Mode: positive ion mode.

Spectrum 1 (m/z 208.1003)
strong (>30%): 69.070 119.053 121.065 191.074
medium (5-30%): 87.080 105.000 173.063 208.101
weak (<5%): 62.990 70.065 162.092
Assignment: Ion formula C8H18NO3S+; adduct and structure open. Confidence 1.00. RT 0.6 min. Collision energy 30.
Peak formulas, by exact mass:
- 208.101: C8H18NO3S+ (precursor)
- 191.074: C8H15O3S+ (NH3 lost)
- 173.063: C8H13O2S+ (H2O + NH3 lost)
- 121.065: C8H9O+ (H9NO2S lost)
- 119.053: C5H11OS+ (C3H7NO2 lost)
- 105.000: C3H5O2S+ (C5H13NO lost)
- 87.080: C5H11O+ (C3H7NO2S lost)
- 70.065: C4H8N+ (C4H10O3S lost)
- 69.070: C5H9+ (C3H9NO3S lost)
- 62.990: CH3OS+ (C7H15NO2 lost)

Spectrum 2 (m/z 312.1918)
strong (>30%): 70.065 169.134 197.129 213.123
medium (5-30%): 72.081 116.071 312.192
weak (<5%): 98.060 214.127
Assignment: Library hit: Val-pro-pro; C15H25N3O4; [M+H]+; CC(C)C(N)C(=O)N1CCCC1C(=O)N1CCCC1C(=O)O. RT 0.6 min. Collision energy 30.
Peak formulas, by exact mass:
- 312.192: C15H26N3O4+ (precursor)
- 213.123: C10H17N2O3+ (piece *N1CCCC1C(=O)N1CCCC1C(=O)O)
- 197.129: C10H17N2O2+ (piece *C(=O)C1CCCN1C(=O)C(N)C(C)C)
- 169.134: C9H17N2O+ (piece *C1CCCN1C(=O)C(N)C(C)C)
- 116.071: C5H10NO2+ (piece *N1CCCC1C(=O)O)
- 72.081: C4H10N+ valine immonium
- 70.065: C4H8N+ pyrrolinium (proline/pyrrolidine immonium)

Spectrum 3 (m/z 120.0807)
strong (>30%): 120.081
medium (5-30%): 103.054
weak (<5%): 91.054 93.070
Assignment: Ion formula C8H10N+; adduct and structure open. May be an in-source fragment. Confidence 1.00. RT 0.6 min. Collision energy 30.
Peak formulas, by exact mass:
- 120.081: C8H10N+ (precursor)
- 103.054: C8H7+ (NH3 lost)
- 93.070: C7H9+ (HCN lost)
- 91.054: C7H7+ (CH3N lost)

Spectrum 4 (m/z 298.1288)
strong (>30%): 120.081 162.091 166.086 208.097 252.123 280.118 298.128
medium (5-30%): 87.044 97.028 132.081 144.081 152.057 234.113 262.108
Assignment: C14H20NO6+; most likely C14H19NO6 as [M+H]+. No structure assigned. Likely class: Carboxylic acids and derivatives. Confidence 0.98. RT 0.7 min. Collision energy 30.
Peak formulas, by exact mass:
- 298.128: C14H20NO6+ (precursor)
- 280.118: C14H18NO5+ (H2O lost)
- 262.108: C14H16NO4+ (2 H2O lost)
- 252.123: C13H18NO4+ (CH2O2 lost)
- 234.113: C13H16NO3+ (CH2O2 + H2O lost)
- 208.097: C11H14NO3+ (C3H6O3 lost)
- 166.086: C9H12NO2+ (C5H8O4 lost)
- 162.091: C10H12NO+ (C4H8O5 lost)
- 144.081: C10H10N+ (C4H10O6 lost)
- 132.081: C9H10N+ (C5H10O6 lost)
- 120.081: C8H10N+ (C6H10O6 lost)
- 97.028: C5H5O2+
- 87.044: C4H7O2+
Candidates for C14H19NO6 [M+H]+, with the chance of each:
- O=C(O)C(Cc1ccccc1)NC1OC(CO)C(O)C1O 0.11
- O=C(O)C(Cc1ccccc1)NC1OCC(O)C(O)C1O (in silico) 0.06
- O=C(O)C(Cc1ccccc1)NCC1(O)OCC(O)C1O 0.04
- O=C(O)C(Cc1ccccc1)NCC(=O)C(O)C(O)CO 0.04
- something else 0.75

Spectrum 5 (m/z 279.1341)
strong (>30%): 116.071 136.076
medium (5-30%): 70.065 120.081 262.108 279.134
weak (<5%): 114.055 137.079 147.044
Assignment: [M+H]+ of tyrosyl-proline (C14H18N2O4); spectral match. c1cc(O)ccc1CC(N)C(=O)N1CCCC1C(=O)O. RT 0.7 min. Collision energy 30.
Peak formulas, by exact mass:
- 279.134: C14H19N2O4+ (precursor)
- 262.108: C14H16NO4+ (NH3 lost)
- 147.044: C9H7O2+ (C5H12N2O2 lost)
- 136.076: C8H10NO+ tyrosine immonium
- 120.081: C8H10N+ phenylalanine immonium
- 116.071: C5H10NO2+ (piece *N1CCCC1C(=O)O)
- 114.055: C5H8NO2+ (piece *N1CCCC1C(=O)O)
- 70.065: C4H8N+ pyrrolinium (proline/pyrrolidine immonium)

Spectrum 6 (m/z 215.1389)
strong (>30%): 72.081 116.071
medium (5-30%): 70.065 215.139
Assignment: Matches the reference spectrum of Valylproline. Formula C10H18N2O3, ion [M+H]+, structure CC(C)C(N)C(=O)N1CCCC1C(=O)O. A positional isomer or stereoisomer could give the same spectrum. RT 0.6 min. Collision energy 30.
Peak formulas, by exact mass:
- 215.139: C10H19N2O3+ (precursor)
- 116.071: C5H10NO2+ (piece *N1CCCC1C(=O)O)
- 72.081: C4H10N+ valine immonium
- 70.065: C4H8N+ pyrrolinium (proline/pyrrolidine immonium)

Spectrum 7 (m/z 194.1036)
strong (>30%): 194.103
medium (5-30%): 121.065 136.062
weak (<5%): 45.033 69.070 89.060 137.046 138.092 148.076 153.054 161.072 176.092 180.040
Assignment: C8H12N5O+; most likely C8H11N5O as [M+H]+. No structure assigned. Confidence 0.98. RT 0.6 min. Collision energy 30.
Peak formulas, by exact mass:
- 194.103: C8H12N5O+ (precursor)
- 176.092: C8H10N5+ (H2O lost)
- 137.046: C5H5N4O+ (C3H7N lost)
- 136.062: C5H6N5+ (C3H6O lost)
- 45.033: C2H5O+ (C6H7N5 lost)
Candidates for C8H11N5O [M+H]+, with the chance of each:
- CC(O)Cn1cnc2c(N)ncnc21 0.43
- 3-(6-aminopurin-9-yl)propan-1-ol, Nc1ncnc2c1ncn2CCCO 0.04
- something else 0.53

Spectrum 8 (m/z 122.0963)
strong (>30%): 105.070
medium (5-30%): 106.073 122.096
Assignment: Ion formula C8H12N+; adduct and structure open. Confidence 1.00. RT 0.6 min. Collision energy 30.
Peak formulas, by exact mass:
- 122.096: C8H12N+ (precursor)
- 105.070: C8H9+ (NH3 lost)

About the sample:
Sample origin: Medicago sativa (alfalfa silage)
MS platform: Thermo Orbitrap Exploris 120
Run details: method: positive mode; material: alfalfa silage; treatment: no inoculation (water spray control); sample source: CK Silage; factor: No inoculation
Data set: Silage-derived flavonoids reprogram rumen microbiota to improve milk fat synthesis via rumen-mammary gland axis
